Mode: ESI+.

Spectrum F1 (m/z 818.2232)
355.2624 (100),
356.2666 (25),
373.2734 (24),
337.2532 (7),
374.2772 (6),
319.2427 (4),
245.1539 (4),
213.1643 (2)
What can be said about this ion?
Unknown. RT = 1016 s

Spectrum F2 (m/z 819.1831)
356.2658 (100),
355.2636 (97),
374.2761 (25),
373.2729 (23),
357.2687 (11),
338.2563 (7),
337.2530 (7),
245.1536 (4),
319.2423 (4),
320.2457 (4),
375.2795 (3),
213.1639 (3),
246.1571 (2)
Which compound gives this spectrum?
Unassigned. RT = 1016 s

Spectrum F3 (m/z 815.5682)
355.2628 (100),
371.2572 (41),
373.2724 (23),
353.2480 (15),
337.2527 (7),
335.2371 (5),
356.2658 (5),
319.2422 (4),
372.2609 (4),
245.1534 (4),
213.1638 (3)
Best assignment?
Unknown. RT = 1020 s

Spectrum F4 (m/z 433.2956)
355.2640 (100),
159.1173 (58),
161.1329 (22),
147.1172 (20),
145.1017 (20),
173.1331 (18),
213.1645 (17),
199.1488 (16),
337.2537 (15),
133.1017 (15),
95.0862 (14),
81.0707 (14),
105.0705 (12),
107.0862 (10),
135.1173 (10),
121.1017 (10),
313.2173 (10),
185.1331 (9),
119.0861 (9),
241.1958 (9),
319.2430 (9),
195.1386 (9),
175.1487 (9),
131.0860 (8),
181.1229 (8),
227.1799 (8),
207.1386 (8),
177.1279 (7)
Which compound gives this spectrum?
Ion formula C26H41O5+; adduct and structure open. Class: Steroids and steroid derivatives. Confidence 0.99. RT = 1029 s.
Annotated peaks: 355.2640 = C24H35O2+; 337.2537 = C24H33O+; 319.2430 = C24H31+; 313.2173 = C21H29O2+; 241.1958 = C18H25+; 227.1799 = C17H23+; 213.1645 = C16H21+; 207.1386 = C13H19O2+; 199.1488 = C15H19+; 195.1386 = C12H19O2+; 185.1331 = C14H17+; 181.1229 = C11H17O2+; 177.1279 = C12H17O+; 175.1487 = C13H19+; 173.1331 = C13H17+; 161.1329 = C12H17+; 159.1173 = C12H15+; 147.1172 = C11H15+; 145.1017 = C11H13+; 135.1173 = C10H15+; 133.1017 = C10H13+; 131.0860 = C10H11+; 121.1017 = C9H13+; 119.0861 = C9H11+; 107.0862 = C8H11+; 105.0705 = C8H9+; 95.0862 = C7H11+; 81.0707 = C6H9+

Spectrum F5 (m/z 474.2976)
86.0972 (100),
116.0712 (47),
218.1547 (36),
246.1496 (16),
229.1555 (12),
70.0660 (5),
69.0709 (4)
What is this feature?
Ion formula C26H40N3O5+; adduct and structure open. Class: Carboxylic acids and derivatives. Confidence 0.95. RT = 1014 s.
Annotated peaks: 246.1496 = C15H20NO2+; 229.1555 = C11H21N2O3+; 218.1547 = C14H20NO+; 116.0712 = C5H10NO2+; 86.0972 = C5H12N+; 70.0660 = C4H8N+

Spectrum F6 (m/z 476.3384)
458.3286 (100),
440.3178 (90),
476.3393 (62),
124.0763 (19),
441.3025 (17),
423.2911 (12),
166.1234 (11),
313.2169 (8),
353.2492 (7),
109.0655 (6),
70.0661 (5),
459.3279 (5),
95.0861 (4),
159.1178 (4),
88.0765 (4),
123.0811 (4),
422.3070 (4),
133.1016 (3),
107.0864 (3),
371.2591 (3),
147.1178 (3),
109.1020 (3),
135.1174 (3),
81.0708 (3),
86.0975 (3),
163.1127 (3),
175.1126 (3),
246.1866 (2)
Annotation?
Ion formula C28H46NO5+; adduct and structure open. Confidence 0.98. RT = 1023 s.
Annotated peaks: 476.3393 = C28H46NO5+ (precursor); 458.3286 = C28H44NO4+; 441.3025 = C28H41O4+; 440.3178 = C28H42NO3+; 423.2911 = C28H39O3+; 313.2169 = C21H29O2+; 166.1234 = C10H16NO+; 159.1178 = C12H15+; 124.0763 = C7H10NO+; 123.0811 = C8H11O+; 109.0655 = C7H9O+; 95.0861 = C7H11+; 88.0765 = C4H10NO+; 70.0661 = C4H8N+

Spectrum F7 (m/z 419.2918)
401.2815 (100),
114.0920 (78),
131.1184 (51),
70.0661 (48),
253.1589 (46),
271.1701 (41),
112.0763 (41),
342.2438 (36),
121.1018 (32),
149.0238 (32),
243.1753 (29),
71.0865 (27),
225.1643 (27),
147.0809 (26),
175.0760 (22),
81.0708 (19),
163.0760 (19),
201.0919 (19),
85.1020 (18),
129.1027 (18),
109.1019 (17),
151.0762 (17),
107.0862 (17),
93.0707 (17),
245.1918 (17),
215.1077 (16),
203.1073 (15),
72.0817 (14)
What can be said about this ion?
Ion formula C24H39N2O4+; adduct and structure open. Confidence 0.93. RT = 1032 s.
Annotated peaks: 401.2815 = C24H37N2O3+; 342.2438 = C22H32NO2+; 271.1701 = C18H23O2+; 245.1918 = C17H25O+; 243.1753 = C17H23O+; 225.1643 = C17H21+; 215.1077 = C14H15O2+; 203.1073 = C13H15O2+; 201.0919 = C13H13O2+; 175.0760 = C11H11O2+; 163.0760 = C10H11O2+; 151.0762 = C9H11O2+; 149.0238 = C8H5O3+; 147.0809 = C10H11O+; 131.1184 = C6H15N2O+; 129.1027 = C6H13N2O+; 121.1018 = C9H13+; 114.0920 = C6H12NO+; 112.0763 = C6H10NO+; 109.1019 = C8H13+; 107.0862 = C8H11+; 93.0707 = C7H9+; 85.1020 = C6H13+; 81.0708 = C6H9+; 72.0817 = C4H10N+; 71.0865 = C5H11+; 70.0661 = C4H8N+

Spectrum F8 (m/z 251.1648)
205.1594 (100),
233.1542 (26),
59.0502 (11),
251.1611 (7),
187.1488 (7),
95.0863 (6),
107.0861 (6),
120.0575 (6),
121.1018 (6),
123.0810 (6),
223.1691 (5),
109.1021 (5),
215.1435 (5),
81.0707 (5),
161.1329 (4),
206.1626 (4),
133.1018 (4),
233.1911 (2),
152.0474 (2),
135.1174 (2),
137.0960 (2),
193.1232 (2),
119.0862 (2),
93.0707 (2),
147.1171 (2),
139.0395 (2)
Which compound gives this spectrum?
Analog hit: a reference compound | CC(C(=O)O)=C1CCC2(C)CCC(O)C(C)C2C1=O | [M+H]+ | delta -15.9949 | -O. That gives C15H22O3 ([M+H]+). The scaffold is a hypothesis. RT = 1018 s.
Annotated peaks: 233.1542 = C15H21O2+; 215.1435 = C15H19O+; 205.1594 = C14H21O+; 187.1488 = C14H19+; 161.1329 = C12H17+; 147.1171 = C11H15+; 137.0960 = C9H13O+; 135.1174 = C10H15+; 133.1018 = C10H13+; 123.0810 = C8H11O+; 121.1018 = C9H13+; 119.0862 = C9H11+; 109.1021 = C8H13+; 107.0861 = C8H11+; 95.0863 = C7H11+; 93.0707 = C7H9+; 81.0707 = C6H9+

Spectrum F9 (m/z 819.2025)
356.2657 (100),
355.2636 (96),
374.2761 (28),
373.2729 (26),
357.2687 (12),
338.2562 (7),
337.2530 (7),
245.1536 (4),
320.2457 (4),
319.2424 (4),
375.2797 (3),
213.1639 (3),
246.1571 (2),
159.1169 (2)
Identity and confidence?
Unknown. RT = 1014 s

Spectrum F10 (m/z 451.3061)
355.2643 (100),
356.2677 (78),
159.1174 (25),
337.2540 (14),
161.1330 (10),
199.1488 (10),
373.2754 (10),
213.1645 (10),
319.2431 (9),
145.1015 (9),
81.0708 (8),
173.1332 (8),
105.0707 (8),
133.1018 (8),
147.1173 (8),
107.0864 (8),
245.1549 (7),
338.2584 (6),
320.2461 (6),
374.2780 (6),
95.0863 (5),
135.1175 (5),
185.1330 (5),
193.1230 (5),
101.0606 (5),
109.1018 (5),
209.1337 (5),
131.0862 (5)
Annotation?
Likely formula C26H42O6 ([M+H]+, ion C26H43O6+). Class: Steroids and steroid derivatives. Confidence 0.93. RT = 1015 s.
Annotated peaks: 373.2754 = C24H37O3+; 355.2643 = C24H35O2+; 337.2540 = C24H33O+; 319.2431 = C24H31+; 245.1549 = C16H21O2+; 213.1645 = C16H21+; 209.1337 = C16H17+; 199.1488 = C15H19+; 193.1230 = C12H17O2+; 185.1330 = C14H17+; 173.1332 = C13H17+; 161.1330 = C12H17+; 159.1174 = C12H15+; 147.1173 = C11H15+; 145.1015 = C11H13+; 135.1175 = C10H15+; 133.1018 = C10H13+; 131.0862 = C10H11+; 109.1018 = C8H13+; 107.0864 = C8H11+; 105.0707 = C8H9+; 101.0606 = C5H9O2+; 95.0863 = C7H11+; 81.0708 = C6H9+

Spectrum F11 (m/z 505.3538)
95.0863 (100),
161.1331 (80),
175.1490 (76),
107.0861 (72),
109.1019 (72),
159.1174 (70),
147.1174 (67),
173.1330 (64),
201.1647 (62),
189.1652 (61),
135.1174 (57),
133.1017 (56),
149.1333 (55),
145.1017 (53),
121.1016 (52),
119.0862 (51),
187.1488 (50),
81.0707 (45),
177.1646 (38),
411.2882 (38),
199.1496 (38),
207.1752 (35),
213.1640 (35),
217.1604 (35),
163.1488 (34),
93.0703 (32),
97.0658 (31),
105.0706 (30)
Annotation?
Likely formula C30H48O6 ([M+H]+, ion C30H49O6+). Class: Prenol lipids. Confidence 0.97. RT = 1022 s.
Annotated peaks: 217.1604 = C15H21O+; 213.1640 = C16H21+; 207.1752 = C14H23O+; 201.1647 = C15H21+; 199.1496 = C15H19+; 189.1652 = C14H21+; 187.1488 = C14H19+; 177.1646 = C13H21+; 175.1490 = C13H19+; 173.1330 = C13H17+; 163.1488 = C12H19+; 161.1331 = C12H17+; 159.1174 = C12H15+; 149.1333 = C11H17+; 147.1174 = C11H15+; 145.1017 = C11H13+; 135.1174 = C10H15+; 133.1017 = C10H13+; 121.1016 = C9H13+; 119.0862 = C9H11+; 109.1019 = C8H13+; 107.0861 = C8H11+; 105.0706 = C8H9+; 97.0658 = C6H9O+; 95.0863 = C7H11+; 93.0703 = C7H9+; 81.0707 = C6H9+
Chance of each structure for C30H48O6 [M+H]+: 0.07 Myrianthic acid, CC1CCC2(C(=O)O)CCC3(C)C(=CCC4C5(C)CC(O)C(O)C(C)(CO)C5CCC43C)C2C1(C)O; 0.05 CC1(C)CCC23C(=O)OC4(CCC5C6(C)CC(O)C(O)C(C)(CO)C6CCC5(C)C4(C)CC2O)C3C1; 0.88 other

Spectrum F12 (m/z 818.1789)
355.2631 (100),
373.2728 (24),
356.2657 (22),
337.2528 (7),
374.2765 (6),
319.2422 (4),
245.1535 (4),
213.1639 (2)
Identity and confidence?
No annotation. RT = 1016 s

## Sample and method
Sample origin: Mus musculus
Instrument: Q-Exactive
Study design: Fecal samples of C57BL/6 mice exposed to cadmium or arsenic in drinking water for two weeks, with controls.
Medium: drinking water
Method: nanoLC Q-Exactive positive DDA
Strain: C57BL/6
Time: 2 weeks exposure
Material: feces
Data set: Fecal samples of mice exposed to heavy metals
